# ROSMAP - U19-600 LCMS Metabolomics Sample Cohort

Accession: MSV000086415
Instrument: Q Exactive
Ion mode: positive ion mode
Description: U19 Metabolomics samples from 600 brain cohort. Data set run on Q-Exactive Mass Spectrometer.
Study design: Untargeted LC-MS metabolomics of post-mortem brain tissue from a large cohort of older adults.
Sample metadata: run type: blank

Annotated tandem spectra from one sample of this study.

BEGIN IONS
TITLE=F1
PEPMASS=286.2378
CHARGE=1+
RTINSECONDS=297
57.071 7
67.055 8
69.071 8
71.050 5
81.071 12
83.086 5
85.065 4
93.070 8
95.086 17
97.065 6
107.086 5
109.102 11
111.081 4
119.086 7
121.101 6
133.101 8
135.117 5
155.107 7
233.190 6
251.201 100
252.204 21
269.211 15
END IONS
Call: C16H32NO3+; most likely C16H28O3 as [M+NH4]+. No structure assigned.
Peaks:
- 251.201: C16H27O2+ (loss of H2O + NH3)
- 233.190: C16H25O+ (loss of 2 H2O + NH3)
- 155.107: C9H15O2+ (loss of C7H17NO)
- 135.117: C10H15+ (loss of C6H17NO3)
- 133.101: C10H13+ (loss of C6H19NO3)
- 121.101: C9H13+ (loss of C7H19NO3)
- 119.086: C9H11+ (loss of C7H21NO3)
- 111.081: C7H11O+ (loss of C9H21NO2)
- 109.102: C8H13+ (loss of C8H19NO3)
- 107.086: C8H11+ (loss of C8H21NO3)
- 97.065: C6H9O+ (loss of C10H23NO2)
- 95.086: C7H11+ (loss of C9H21NO3)
- 93.070: C7H9+ (loss of C9H23NO3)
- 85.065: C5H9O+
- 83.086: C6H11+
- 81.071: C6H9+
- 71.050: C4H7O+
- 69.071: C5H9+
- 67.055: C5H7+
- 57.071: C4H9+

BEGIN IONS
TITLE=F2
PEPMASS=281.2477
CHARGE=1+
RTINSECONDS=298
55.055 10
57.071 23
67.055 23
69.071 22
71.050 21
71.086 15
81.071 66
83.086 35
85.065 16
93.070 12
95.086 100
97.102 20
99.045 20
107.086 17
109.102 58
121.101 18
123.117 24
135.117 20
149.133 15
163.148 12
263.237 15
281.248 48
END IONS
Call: The ion is C18H33O2+.
Peaks:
- 281.248: precursor
- 263.237: C18H31O+ (loss of H2O)
- 163.148: C12H19+ (loss of C6H14O2)
- 149.133: C11H17+ (loss of C7H16O2)
- 135.117: C10H15+ (loss of C8H18O2)
- 123.117: C9H15+ (loss of C9H18O2)
- 121.101: C9H13+ (loss of C9H20O2)
- 109.102: C8H13+ (loss of C10H20O2)
- 107.086: C8H11+ (loss of C10H22O2)
- 99.045: C5H7O2+ (loss of C13H26)
- 97.102: C7H13+ (loss of C11H20O2)
- 95.086: C7H11+ (loss of C11H22O2)
- 93.070: C7H9+ (loss of C11H24O2)
- 85.065: C5H9O+ (loss of C13H24O)
- 83.086: C6H11+ (loss of C12H22O2)
- 81.071: C6H9+
- 71.086: C5H11+
- 71.050: C4H7O+
- 69.071: C5H9+
- 67.055: C5H7+
- 57.071: C4H9+
- 55.055: C4H7+

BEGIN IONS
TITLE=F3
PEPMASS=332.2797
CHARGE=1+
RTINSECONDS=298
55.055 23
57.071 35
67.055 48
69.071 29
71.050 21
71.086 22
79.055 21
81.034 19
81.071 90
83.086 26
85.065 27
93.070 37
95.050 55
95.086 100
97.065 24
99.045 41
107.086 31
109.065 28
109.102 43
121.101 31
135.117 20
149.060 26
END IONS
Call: C18H38NO4+; most likely C18H34O4 as [M+NH4]+. No structure assigned.
Peaks:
- 135.117: C10H15+ (loss of C8H23NO4)
- 121.101: C9H13+
- 109.102: C8H13+
- 109.065: C7H9O+
- 107.086: C8H11+
- 99.045: C5H7O2+
- 97.065: C6H9O+
- 95.086: C7H11+
- 95.050: C6H7O+
- 93.070: C7H9+
- 85.065: C5H9O+
- 83.086: C6H11+
- 81.071: C6H9+
- 81.034: C5H5O+
- 79.055: C6H7+
- 71.086: C5H11+
- 71.050: C4H7O+
- 69.071: C5H9+
- 67.055: C5H7+
- 57.071: C4H9+
- 55.055: C4H7+

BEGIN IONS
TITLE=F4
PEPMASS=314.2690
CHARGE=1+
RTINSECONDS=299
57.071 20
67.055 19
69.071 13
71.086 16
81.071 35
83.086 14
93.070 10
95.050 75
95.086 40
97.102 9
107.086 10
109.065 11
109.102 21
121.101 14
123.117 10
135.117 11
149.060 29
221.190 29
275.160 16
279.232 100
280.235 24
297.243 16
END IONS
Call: C18H36NO3+; most likely C18H32O3 as [M+NH4]+. No structure assigned.
Peaks:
- 297.243: C18H33O3+ (loss of NH3)
- 279.232: C18H31O2+ (loss of H2O + NH3)
- 221.190: C15H25O+ (loss of C3H11NO2)
- 135.117: C10H15+ (loss of C8H21NO3)
- 123.117: C9H15+ (loss of C9H21NO3)
- 121.101: C9H13+ (loss of C9H23NO3)
- 109.102: C8H13+
- 109.065: C7H9O+
- 107.086: C8H11+
- 97.102: C7H13+
- 95.086: C7H11+
- 95.050: C6H7O+
- 93.070: C7H9+
- 83.086: C6H11+
- 81.071: C6H9+
- 71.086: C5H11+
- 69.071: C5H9+
- 67.055: C5H7+
- 57.071: C4H9+

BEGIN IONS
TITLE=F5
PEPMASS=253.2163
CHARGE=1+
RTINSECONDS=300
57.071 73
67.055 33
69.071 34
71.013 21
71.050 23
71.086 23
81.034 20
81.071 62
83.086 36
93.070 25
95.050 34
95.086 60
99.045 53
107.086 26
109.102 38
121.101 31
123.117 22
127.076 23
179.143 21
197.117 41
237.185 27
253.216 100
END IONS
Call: The ion is C16H29O2+.
Peaks:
- 253.216: precursor
- 237.185: C15H25O2+ (loss of CH4)
- 179.143: C12H19O+ (loss of C4H10O)
- 127.076: C7H11O2+ (loss of C9H18)
- 123.117: C9H15+ (loss of C7H14O2)
- 121.101: C9H13+ (loss of C7H16O2)
- 109.102: C8H13+ (loss of C8H16O2)
- 107.086: C8H11+ (loss of C8H18O2)
- 99.045: C5H7O2+ (loss of C11H22)
- 95.086: C7H11+ (loss of C9H18O2)
- 95.050: C6H7O+ (loss of C10H22O)
- 93.070: C7H9+ (loss of C9H20O2)
- 83.086: C6H11+ (loss of C10H18O2)
- 81.071: C6H9+ (loss of C10H20O2)
- 81.034: C5H5O+ (loss of C11H24O)
- 71.086: C5H11+ (loss of C11H18O2)
- 71.050: C4H7O+ (loss of C12H22O)
- 71.013: C3H3O2+ (loss of C13H26)
- 69.071: C5H9+ (loss of C11H20O2)
- 67.055: C5H7+ (loss of C11H22O2)
- 57.071: C4H9+ (loss of C12H20O2)

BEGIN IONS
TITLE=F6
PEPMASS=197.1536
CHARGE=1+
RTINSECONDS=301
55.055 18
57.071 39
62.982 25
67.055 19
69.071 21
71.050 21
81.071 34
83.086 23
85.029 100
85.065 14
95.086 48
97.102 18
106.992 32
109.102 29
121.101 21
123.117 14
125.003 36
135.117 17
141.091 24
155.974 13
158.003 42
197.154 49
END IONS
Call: The ion is C12H21O2+.
Peaks:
- 197.154: precursor
- 141.091: C8H13O2+ (loss of C4H8)
- 135.117: C10H15+ (loss of C2H6O2)
- 123.117: C9H15+ (loss of C3H6O2)
- 121.101: C9H13+ (loss of C3H8O2)
- 109.102: C8H13+ (loss of C4H8O2)
- 97.102: C7H13+ (loss of C5H8O2)
- 95.086: C7H11+ (loss of C5H10O2)
- 85.065: C5H9O+ (loss of C7H12O)
- 85.029: C4H5O2+ (loss of C8H16)
- 83.086: C6H11+ (loss of C6H10O2)
- 81.071: C6H9+ (loss of C6H12O2)
- 71.050: C4H7O+ (loss of C8H14O)
- 69.071: C5H9+ (loss of C7H12O2)
- 67.055: C5H7+ (loss of C7H14O2)
- 57.071: C4H9+ (loss of C8H12O2)
- 55.055: C4H7+ (loss of C8H14O2)

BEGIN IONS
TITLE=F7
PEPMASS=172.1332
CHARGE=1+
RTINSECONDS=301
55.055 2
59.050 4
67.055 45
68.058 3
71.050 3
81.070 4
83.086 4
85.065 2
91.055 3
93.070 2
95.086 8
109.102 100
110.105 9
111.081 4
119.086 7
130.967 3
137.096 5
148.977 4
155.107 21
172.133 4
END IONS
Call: C9H18NO2+; most likely C9H14O2 as [M+NH4]+. No structure assigned.
Peaks:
- 172.133: precursor
- 155.107: C9H15O2+ (loss of NH3)
- 137.096: C9H13O+ (loss of H2O + NH3)
- 119.086: C9H11+ (loss of 2 H2O + NH3)
- 111.081: C7H11O+ (loss of C2H7NO)
- 109.102: C8H13+ (loss of CH5NO2)
- 95.086: C7H11+ (loss of C2H7NO2)
- 83.086: C6H11+ (loss of C3H7NO2)
- 81.070: C6H9+ (loss of C3H9NO2)
- 67.055: C5H7+ (loss of C4H11NO2)

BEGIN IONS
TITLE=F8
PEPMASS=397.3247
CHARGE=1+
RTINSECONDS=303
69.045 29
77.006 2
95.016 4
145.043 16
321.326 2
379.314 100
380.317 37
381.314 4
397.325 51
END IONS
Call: Not annotated.

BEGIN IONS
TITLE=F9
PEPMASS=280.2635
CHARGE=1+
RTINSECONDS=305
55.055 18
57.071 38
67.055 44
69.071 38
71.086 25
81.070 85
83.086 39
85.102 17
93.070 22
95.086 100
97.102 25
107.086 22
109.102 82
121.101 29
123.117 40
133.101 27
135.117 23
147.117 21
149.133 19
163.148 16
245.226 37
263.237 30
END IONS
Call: The ion is C18H34NO+. Likely class: Fatty Acyls.
Peaks:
- 263.237: C18H31O+ (loss of NH3)
- 245.226: C18H29+ (loss of H2O + NH3)
- 163.148: C12H19+ (loss of C6H15NO)
- 149.133: C11H17+ (loss of C7H17NO)
- 147.117: C11H15+ (loss of C7H19NO)
- 135.117: C10H15+ (loss of C8H19NO)
- 133.101: C10H13+ (loss of C8H21NO)
- 123.117: C9H15+ (loss of C9H19NO)
- 121.101: C9H13+ (loss of C9H21NO)
- 109.102: C8H13+ (loss of C10H21NO)
- 107.086: C8H11+ (loss of C10H23NO)
- 97.102: C7H13+ (loss of C11H21NO)
- 95.086: C7H11+ (loss of C11H23NO)
- 93.070: C7H9+ (loss of C11H25NO)
- 85.102: C6H13+ (loss of C12H21NO)
- 83.086: C6H11+ (loss of C12H23NO)
- 81.070: C6H9+ (loss of C12H25NO)
- 71.086: C5H11+
- 69.071: C5H9+
- 67.055: C5H7+
- 57.071: C4H9+
- 55.055: C4H7+

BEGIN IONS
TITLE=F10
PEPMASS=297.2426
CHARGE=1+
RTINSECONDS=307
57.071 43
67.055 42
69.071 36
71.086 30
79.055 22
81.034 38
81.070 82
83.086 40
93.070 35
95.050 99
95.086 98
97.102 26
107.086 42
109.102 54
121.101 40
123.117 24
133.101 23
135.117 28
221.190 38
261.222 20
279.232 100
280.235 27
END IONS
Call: The ion is C18H33O3+.
Peaks:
- 279.232: C18H31O2+ (loss of H2O)
- 261.222: C18H29O+ (loss of 2 H2O)
- 221.190: C15H25O+ (loss of C3H8O2)
- 135.117: C10H15+ (loss of C8H18O3)
- 133.101: C10H13+ (loss of C8H20O3)
- 123.117: C9H15+ (loss of C9H18O3)
- 121.101: C9H13+ (loss of C9H20O3)
- 109.102: C8H13+ (loss of C10H20O3)
- 107.086: C8H11+ (loss of C10H22O3)
- 97.102: C7H13+
- 95.086: C7H11+
- 95.050: C6H7O+
- 93.070: C7H9+
- 83.086: C6H11+
- 81.070: C6H9+
- 81.034: C5H5O+
- 79.055: C6H7+
- 71.086: C5H11+
- 69.071: C5H9+
- 67.055: C5H7+
- 57.071: C4H9+

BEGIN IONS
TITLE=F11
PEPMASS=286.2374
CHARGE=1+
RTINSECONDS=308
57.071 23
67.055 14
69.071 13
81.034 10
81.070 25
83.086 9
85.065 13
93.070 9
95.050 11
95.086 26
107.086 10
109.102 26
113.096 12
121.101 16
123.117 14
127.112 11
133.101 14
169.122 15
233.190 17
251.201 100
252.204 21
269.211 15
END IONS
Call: The ion is C16H32NO3+.
Peaks:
- 269.211: C16H29O3+ (loss of NH3)
- 251.201: C16H27O2+ (loss of H2O + NH3)
- 233.190: C16H25O+ (loss of 2 H2O + NH3)
- 169.122: C10H17O2+ (loss of C6H15NO)
- 133.101: C10H13+ (loss of C6H19NO3)
- 127.112: C8H15O+ (loss of C8H17NO2)
- 123.117: C9H15+ (loss of C7H17NO3)
- 121.101: C9H13+ (loss of C7H19NO3)
- 113.096: C7H13O+ (loss of C9H19NO2)
- 109.102: C8H13+ (loss of C8H19NO3)
- 107.086: C8H11+ (loss of C8H21NO3)
- 95.086: C7H11+ (loss of C9H21NO3)
- 95.050: C6H7O+ (loss of C10H25NO2)
- 93.070: C7H9+ (loss of C9H23NO3)
- 85.065: C5H9O+
- 83.086: C6H11+
- 81.070: C6H9+
- 81.034: C5H5O+
- 69.071: C5H9+
- 67.055: C5H7+
- 57.071: C4H9+

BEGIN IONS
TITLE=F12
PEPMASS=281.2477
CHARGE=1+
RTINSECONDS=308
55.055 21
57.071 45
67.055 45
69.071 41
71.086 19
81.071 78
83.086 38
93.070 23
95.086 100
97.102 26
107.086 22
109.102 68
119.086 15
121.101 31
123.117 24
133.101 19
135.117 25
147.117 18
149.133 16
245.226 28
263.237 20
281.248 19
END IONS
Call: The ion is C18H33O2+.
Peaks:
- 281.248: precursor
- 263.237: C18H31O+ (loss of H2O)
- 245.226: C18H29+ (loss of 2 H2O)
- 149.133: C11H17+ (loss of C7H16O2)
- 147.117: C11H15+ (loss of C7H18O2)
- 135.117: C10H15+ (loss of C8H18O2)
- 133.101: C10H13+ (loss of C8H20O2)
- 123.117: C9H15+ (loss of C9H18O2)
- 121.101: C9H13+ (loss of C9H20O2)
- 119.086: C9H11+ (loss of C9H22O2)
- 109.102: C8H13+ (loss of C10H20O2)
- 107.086: C8H11+ (loss of C10H22O2)
- 97.102: C7H13+ (loss of C11H20O2)
- 95.086: C7H11+ (loss of C11H22O2)
- 93.070: C7H9+ (loss of C11H24O2)
- 83.086: C6H11+ (loss of C12H22O2)
- 81.071: C6H9+
- 71.086: C5H11+
- 69.071: C5H9+
- 67.055: C5H7+
- 57.071: C4H9+
- 55.055: C4H7+

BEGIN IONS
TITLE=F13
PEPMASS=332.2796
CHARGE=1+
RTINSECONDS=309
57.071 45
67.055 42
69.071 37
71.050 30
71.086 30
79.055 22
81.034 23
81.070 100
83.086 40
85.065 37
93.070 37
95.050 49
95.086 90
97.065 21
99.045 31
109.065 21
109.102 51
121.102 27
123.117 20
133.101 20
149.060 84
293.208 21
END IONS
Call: C18H38NO4+; most likely C18H34O4 as [M+NH4]+. No structure assigned.
Peaks:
- 133.101: C10H13+ (loss of C8H25NO4)
- 123.117: C9H15+
- 121.102: C9H13+
- 109.102: C8H13+
- 109.065: C7H9O+
- 99.045: C5H7O2+
- 97.065: C6H9O+
- 95.086: C7H11+
- 95.050: C6H7O+
- 93.070: C7H9+
- 85.065: C5H9O+
- 83.086: C6H11+
- 81.070: C6H9+
- 81.034: C5H5O+
- 79.055: C6H7+
- 71.086: C5H11+
- 71.050: C4H7O+
- 69.071: C5H9+
- 67.055: C5H7+
- 57.071: C4H9+

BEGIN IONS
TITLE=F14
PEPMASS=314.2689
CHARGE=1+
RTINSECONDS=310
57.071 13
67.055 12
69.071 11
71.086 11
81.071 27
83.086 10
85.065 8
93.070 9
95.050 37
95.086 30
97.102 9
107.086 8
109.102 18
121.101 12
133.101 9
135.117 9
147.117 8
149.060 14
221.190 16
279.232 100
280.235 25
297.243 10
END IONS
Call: C18H36NO3+; most likely C18H32O3 as [M+NH4]+. No structure assigned.
Peaks:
- 297.243: C18H33O3+ (loss of NH3)
- 279.232: C18H31O2+ (loss of H2O + NH3)
- 221.190: C15H25O+ (loss of C3H11NO2)
- 147.117: C11H15+ (loss of C7H21NO3)
- 135.117: C10H15+ (loss of C8H21NO3)
- 133.101: C10H13+ (loss of C8H23NO3)
- 121.101: C9H13+ (loss of C9H23NO3)
- 109.102: C8H13+
- 107.086: C8H11+
- 97.102: C7H13+
- 95.086: C7H11+
- 95.050: C6H7O+
- 93.070: C7H9+
- 85.065: C5H9O+
- 83.086: C6H11+
- 81.071: C6H9+
- 71.086: C5H11+
- 69.071: C5H9+
- 67.055: C5H7+
- 57.071: C4H9+

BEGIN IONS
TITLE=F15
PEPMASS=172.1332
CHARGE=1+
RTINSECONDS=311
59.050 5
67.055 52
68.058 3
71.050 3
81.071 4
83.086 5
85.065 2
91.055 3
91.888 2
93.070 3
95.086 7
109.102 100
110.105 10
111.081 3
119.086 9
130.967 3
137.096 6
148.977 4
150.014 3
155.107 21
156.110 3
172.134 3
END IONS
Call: C9H18NO2+; most likely C9H14O2 as [M+NH4]+. No structure assigned.
Peaks:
- 172.134: precursor
- 155.107: C9H15O2+ (loss of NH3)
- 137.096: C9H13O+ (loss of H2O + NH3)
- 119.086: C9H11+ (loss of 2 H2O + NH3)
- 109.102: C8H13+ (loss of CH5NO2)
- 95.086: C7H11+ (loss of C2H7NO2)
- 83.086: C6H11+ (loss of C3H7NO2)
- 81.071: C6H9+ (loss of C3H9NO2)
- 67.055: C5H7+ (loss of C4H11NO2)
- 59.050: C3H7O+ (loss of C6H11NO)

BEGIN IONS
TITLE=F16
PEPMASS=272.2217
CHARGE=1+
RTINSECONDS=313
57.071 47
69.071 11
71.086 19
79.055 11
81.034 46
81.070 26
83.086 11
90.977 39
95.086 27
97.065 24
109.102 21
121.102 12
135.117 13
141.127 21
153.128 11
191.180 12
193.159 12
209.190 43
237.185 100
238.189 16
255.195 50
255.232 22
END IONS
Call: C15H30NO3+; most likely C15H26O3 as [M+NH4]+. No structure assigned.
Peaks:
- 237.185: C15H25O2+ (loss of H2O + NH3)
- 209.190: C14H25O+ (loss of CH5NO2)
- 193.159: C13H21O+ (loss of C2H9NO2)
- 191.180: C14H23+ (loss of CH7NO3)
- 153.128: C10H17O+ (loss of C5H13NO2)
- 141.127: C9H17O+ (loss of C6H13NO2)
- 135.117: C10H15+ (loss of C5H15NO3)
- 121.102: C9H13+ (loss of C6H17NO3)
- 109.102: C8H13+ (loss of C7H17NO3)
- 97.065: C6H9O+ (loss of C9H21NO2)
- 95.086: C7H11+ (loss of C8H19NO3)
- 83.086: C6H11+ (loss of C9H19NO3)
- 81.070: C6H9+ (loss of C9H21NO3)
- 81.034: C5H5O+ (loss of C10H25NO2)
- 79.055: C6H7+ (loss of C9H23NO3)
- 71.086: C5H11+
- 69.071: C5H9+
- 57.071: C4H9+

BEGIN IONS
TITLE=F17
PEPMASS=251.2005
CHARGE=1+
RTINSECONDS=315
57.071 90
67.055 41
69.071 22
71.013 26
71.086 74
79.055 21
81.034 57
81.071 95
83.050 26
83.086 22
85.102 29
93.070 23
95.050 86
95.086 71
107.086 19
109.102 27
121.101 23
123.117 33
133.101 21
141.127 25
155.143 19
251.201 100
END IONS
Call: The ion is C16H27O2+.
Peaks:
- 251.201: precursor
- 155.143: C10H19O+ (loss of C6H8O)
- 141.127: C9H17O+ (loss of C7H10O)
- 133.101: C10H13+ (loss of C6H14O2)
- 123.117: C9H15+ (loss of C7H12O2)
- 121.101: C9H13+ (loss of C7H14O2)
- 109.102: C8H13+ (loss of C8H14O2)
- 107.086: C8H11+ (loss of C8H16O2)
- 95.086: C7H11+ (loss of C9H16O2)
- 95.050: C6H7O+ (loss of C10H20O)
- 93.070: C7H9+ (loss of C9H18O2)
- 85.102: C6H13+ (loss of C10H14O2)
- 83.086: C6H11+ (loss of C10H16O2)
- 83.050: C5H7O+ (loss of C11H20O)
- 81.071: C6H9+ (loss of C10H18O2)
- 81.034: C5H5O+ (loss of C11H22O)
- 79.055: C6H7+ (loss of C10H20O2)
- 71.086: C5H11+ (loss of C11H16O2)
- 71.013: C3H3O2+ (loss of C13H24)
- 69.071: C5H9+ (loss of C11H18O2)
- 67.055: C5H7+ (loss of C11H20O2)
- 57.071: C4H9+ (loss of C12H18O2)

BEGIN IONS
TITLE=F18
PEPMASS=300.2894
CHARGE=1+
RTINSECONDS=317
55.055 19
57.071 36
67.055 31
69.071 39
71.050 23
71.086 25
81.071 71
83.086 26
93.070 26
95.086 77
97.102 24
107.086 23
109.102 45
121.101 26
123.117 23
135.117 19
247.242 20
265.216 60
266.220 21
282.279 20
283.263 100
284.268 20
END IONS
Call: C18H38NO2+; most likely C18H34O2 as [M+NH4]+. No structure assigned.
Peaks:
- 283.263: C18H35O2+ (loss of NH3)
- 247.242: C18H31+ (loss of 2 H2O + NH3)
- 135.117: C10H15+ (loss of C8H23NO2)
- 123.117: C9H15+ (loss of C9H23NO2)
- 121.101: C9H13+ (loss of C9H25NO2)
- 109.102: C8H13+ (loss of C10H25NO2)
- 107.086: C8H11+ (loss of C10H27NO2)
- 97.102: C7H13+
- 95.086: C7H11+
- 93.070: C7H9+
- 83.086: C6H11+
- 81.071: C6H9+
- 71.086: C5H11+
- 71.050: C4H7O+
- 69.071: C5H9+
- 67.055: C5H7+
- 57.071: C4H9+
- 55.055: C4H7+

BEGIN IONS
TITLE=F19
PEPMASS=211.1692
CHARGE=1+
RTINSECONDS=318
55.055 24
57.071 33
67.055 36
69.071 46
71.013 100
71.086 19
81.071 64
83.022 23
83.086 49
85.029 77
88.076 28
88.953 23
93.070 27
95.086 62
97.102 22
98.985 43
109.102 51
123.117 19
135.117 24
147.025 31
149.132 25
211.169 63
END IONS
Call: The ion is C13H23O2+.
Peaks:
- 211.169: precursor
- 149.132: C11H17+ (loss of C2H6O2)
- 135.117: C10H15+ (loss of C3H8O2)
- 123.117: C9H15+ (loss of C4H8O2)
- 109.102: C8H13+ (loss of C5H10O2)
- 97.102: C7H13+ (loss of C6H10O2)
- 95.086: C7H11+ (loss of C6H12O2)
- 93.070: C7H9+ (loss of C6H14O2)
- 85.029: C4H5O2+ (loss of C9H18)
- 83.086: C6H11+ (loss of C7H12O2)
- 81.071: C6H9+ (loss of C7H14O2)
- 71.086: C5H11+ (loss of C8H12O2)
- 71.013: C3H3O2+ (loss of C10H20)
- 69.071: C5H9+ (loss of C8H14O2)
- 67.055: C5H7+ (loss of C8H16O2)
- 57.071: C4H9+ (loss of C9H14O2)
- 55.055: C4H7+ (loss of C9H16O2)

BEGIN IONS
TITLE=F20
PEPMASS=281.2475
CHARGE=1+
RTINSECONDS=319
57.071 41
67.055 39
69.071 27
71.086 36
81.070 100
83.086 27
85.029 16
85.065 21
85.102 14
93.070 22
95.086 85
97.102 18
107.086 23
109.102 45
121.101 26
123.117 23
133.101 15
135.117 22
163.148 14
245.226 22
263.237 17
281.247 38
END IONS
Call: The ion is C18H33O2+.
Peaks:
- 281.247: precursor
- 263.237: C18H31O+ (loss of H2O)
- 245.226: C18H29+ (loss of 2 H2O)
- 163.148: C12H19+ (loss of C6H14O2)
- 135.117: C10H15+ (loss of C8H18O2)
- 133.101: C10H13+ (loss of C8H20O2)
- 123.117: C9H15+ (loss of C9H18O2)
- 121.101: C9H13+ (loss of C9H20O2)
- 109.102: C8H13+ (loss of C10H20O2)
- 107.086: C8H11+ (loss of C10H22O2)
- 97.102: C7H13+ (loss of C11H20O2)
- 95.086: C7H11+ (loss of C11H22O2)
- 93.070: C7H9+ (loss of C11H24O2)
- 85.102: C6H13+ (loss of C12H20O2)
- 85.065: C5H9O+ (loss of C13H24O)
- 85.029: C4H5O2+ (loss of C14H28)
- 83.086: C6H11+ (loss of C12H22O2)
- 81.070: C6H9+
- 71.086: C5H11+
- 69.071: C5H9+
- 67.055: C5H7+
- 57.071: C4H9+

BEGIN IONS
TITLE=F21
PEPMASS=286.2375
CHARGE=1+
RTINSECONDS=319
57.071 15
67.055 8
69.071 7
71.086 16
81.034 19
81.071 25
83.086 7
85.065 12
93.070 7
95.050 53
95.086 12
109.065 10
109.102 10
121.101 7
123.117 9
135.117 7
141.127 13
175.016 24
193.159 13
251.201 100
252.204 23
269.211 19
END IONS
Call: C16H32NO3+; most likely C16H28O3 as [M+NH4]+. No structure assigned.
Peaks:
- 269.211: C16H29O3+ (loss of NH3)
- 251.201: C16H27O2+ (loss of H2O + NH3)
- 193.159: C13H21O+ (loss of C3H11NO2)
- 141.127: C9H17O+ (loss of C7H15NO2)
- 135.117: C10H15+ (loss of C6H17NO3)
- 123.117: C9H15+ (loss of C7H17NO3)
- 121.101: C9H13+ (loss of C7H19NO3)
- 109.102: C8H13+ (loss of C8H19NO3)
- 109.065: C7H9O+ (loss of C9H23NO2)
- 95.086: C7H11+ (loss of C9H21NO3)
- 95.050: C6H7O+ (loss of C10H25NO2)
- 93.070: C7H9+ (loss of C9H23NO3)
- 85.065: C5H9O+
- 83.086: C6H11+
- 81.071: C6H9+
- 81.034: C5H5O+
- 71.086: C5H11+
- 69.071: C5H9+
- 67.055: C5H7+
- 57.071: C4H9+

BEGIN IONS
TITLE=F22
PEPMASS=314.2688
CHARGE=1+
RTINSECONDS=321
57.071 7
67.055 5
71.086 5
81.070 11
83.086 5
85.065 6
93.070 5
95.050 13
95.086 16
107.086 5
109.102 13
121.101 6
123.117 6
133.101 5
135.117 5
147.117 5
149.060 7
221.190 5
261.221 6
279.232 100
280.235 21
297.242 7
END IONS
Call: C18H36NO3+; most likely C18H32O3 as [M+NH4]+. No structure assigned.
Peaks:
- 279.232: C18H31O2+ (loss of H2O + NH3)
- 261.221: C18H29O+ (loss of 2 H2O + NH3)
- 221.190: C15H25O+ (loss of C3H11NO2)
- 147.117: C11H15+ (loss of C7H21NO3)
- 135.117: C10H15+ (loss of C8H21NO3)
- 133.101: C10H13+ (loss of C8H23NO3)
- 123.117: C9H15+ (loss of C9H21NO3)
- 121.101: C9H13+ (loss of C9H23NO3)
- 109.102: C8H13+
- 107.086: C8H11+
- 95.086: C7H11+
- 95.050: C6H7O+
- 93.070: C7H9+
- 85.065: C5H9O+
- 83.086: C6H11+
- 81.070: C6H9+
- 71.086: C5H11+
- 67.055: C5H7+
- 57.071: C4H9+

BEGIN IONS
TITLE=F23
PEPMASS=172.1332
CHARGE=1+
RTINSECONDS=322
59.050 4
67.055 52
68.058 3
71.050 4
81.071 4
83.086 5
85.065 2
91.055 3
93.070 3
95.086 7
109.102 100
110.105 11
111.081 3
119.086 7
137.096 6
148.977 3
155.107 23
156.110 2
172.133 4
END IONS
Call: C9H18NO2+; most likely C9H14O2 as [M+NH4]+. No structure assigned.
Peaks:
- 172.133: precursor
- 155.107: C9H15O2+ (loss of NH3)
- 137.096: C9H13O+ (loss of H2O + NH3)
- 119.086: C9H11+ (loss of 2 H2O + NH3)
- 109.102: C8H13+ (loss of CH5NO2)
- 95.086: C7H11+ (loss of C2H7NO2)
- 83.086: C6H11+ (loss of C3H7NO2)
- 67.055: C5H7+ (loss of C4H11NO2)

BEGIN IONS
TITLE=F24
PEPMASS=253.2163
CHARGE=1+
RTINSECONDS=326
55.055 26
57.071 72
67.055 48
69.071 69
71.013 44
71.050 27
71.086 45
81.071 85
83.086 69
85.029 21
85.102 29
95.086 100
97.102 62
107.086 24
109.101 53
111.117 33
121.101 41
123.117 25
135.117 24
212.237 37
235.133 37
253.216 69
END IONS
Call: The ion is C16H29O2+. Likely class: Fatty Acyls.
Peaks:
- 253.216: precursor
- 135.117: C10H15+ (loss of C6H14O2)
- 123.117: C9H15+ (loss of C7H14O2)
- 121.101: C9H13+ (loss of C7H16O2)
- 111.117: C8H15+ (loss of C8H14O2)
- 109.101: C8H13+ (loss of C8H16O2)
- 107.086: C8H11+ (loss of C8H18O2)
- 97.102: C7H13+ (loss of C9H16O2)
- 95.086: C7H11+ (loss of C9H18O2)
- 85.102: C6H13+ (loss of C10H16O2)
- 85.029: C4H5O2+ (loss of C12H24)
- 83.086: C6H11+ (loss of C10H18O2)
- 81.071: C6H9+ (loss of C10H20O2)
- 71.086: C5H11+ (loss of C11H18O2)
- 71.050: C4H7O+ (loss of C12H22O)
- 71.013: C3H3O2+ (loss of C13H26)
- 69.071: C5H9+ (loss of C11H20O2)
- 67.055: C5H7+ (loss of C11H22O2)
- 57.071: C4H9+ (loss of C12H20O2)
- 55.055: C4H7+ (loss of C12H22O2)

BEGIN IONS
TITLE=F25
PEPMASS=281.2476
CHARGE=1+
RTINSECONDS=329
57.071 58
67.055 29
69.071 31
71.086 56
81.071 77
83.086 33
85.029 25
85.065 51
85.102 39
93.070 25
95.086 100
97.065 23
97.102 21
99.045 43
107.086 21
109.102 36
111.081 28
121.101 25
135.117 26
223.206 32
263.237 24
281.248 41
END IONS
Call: The ion is C18H33O2+.
Peaks:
- 281.248: precursor
- 263.237: C18H31O+ (loss of H2O)
- 223.206: C15H27O+ (loss of C3H6O)
- 135.117: C10H15+ (loss of C8H18O2)
- 121.101: C9H13+ (loss of C9H20O2)
- 111.081: C7H11O+ (loss of C11H22O)
- 109.102: C8H13+ (loss of C10H20O2)
- 107.086: C8H11+ (loss of C10H22O2)
- 99.045: C5H7O2+ (loss of C13H26)
- 97.102: C7H13+ (loss of C11H20O2)
- 97.065: C6H9O+ (loss of C12H24O)
- 95.086: C7H11+ (loss of C11H22O2)
- 93.070: C7H9+ (loss of C11H24O2)
- 85.102: C6H13+ (loss of C12H20O2)
- 85.065: C5H9O+ (loss of C13H24O)
- 85.029: C4H5O2+ (loss of C14H28)
- 83.086: C6H11+ (loss of C12H22O2)
- 81.071: C6H9+
- 71.086: C5H11+
- 69.071: C5H9+
- 67.055: C5H7+
- 57.071: C4H9+
Structure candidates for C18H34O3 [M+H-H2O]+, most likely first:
- 10-Oxooctadecanoic acid, CCCCCCCCC(=O)CCCCCCCCC(=O)O, p=0.30
- FA 18:1+1O, CCCCCCCCC1OC1CCCCCCCC(=O)O, p=0.03
- none of these, p=0.67
